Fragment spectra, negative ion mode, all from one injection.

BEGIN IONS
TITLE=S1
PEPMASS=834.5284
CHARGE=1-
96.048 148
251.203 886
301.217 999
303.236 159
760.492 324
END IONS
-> Level 3: PC 16:2_20:5 | C44H74NO8P | [M+CH3COO]-. Eluted at 6.7 min. Collision energy 30.
Peak assignments: 760.492 C43H71NO8P- loss of C3H6O2 | 301.217 C20H29O2-

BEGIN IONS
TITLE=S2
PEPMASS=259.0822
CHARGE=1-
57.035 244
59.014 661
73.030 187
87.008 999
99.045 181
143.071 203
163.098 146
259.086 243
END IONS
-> Ion formula C11H15O7-; adduct and structure open. Eluted at 6.7 min. Collision energy 30.
Peak assignments: 143.071 C7H11O3- | 99.045 C5H7O2- | 87.008 C3H3O3- | 73.030 C3H5O2- | 59.014 C2H3O2- | 57.035 C3H5O-

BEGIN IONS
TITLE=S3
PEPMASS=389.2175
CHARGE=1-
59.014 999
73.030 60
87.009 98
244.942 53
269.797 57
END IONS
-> Ion formula C19H33O8-; adduct and structure open. Eluted at 6.7 min. Collision energy 30.
Peak assignments: 87.009 C3H3O3- | 73.030 C3H5O2- | 59.014 C2H3O2-

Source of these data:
Organism: Caenorhabditis elegans
Mass spectrometer: Thermo Orbitrap ID-X Tribrid
Method: negative mode lipidomics, C18
Material: whole worms (day 1 adults)
Genotype: osm-8(dr170) mutant
Medium: NGM plates with OP50, 51 mM NaCl
Time: day 1 adult
This injection: sample source: C.Elegans tissue
Title: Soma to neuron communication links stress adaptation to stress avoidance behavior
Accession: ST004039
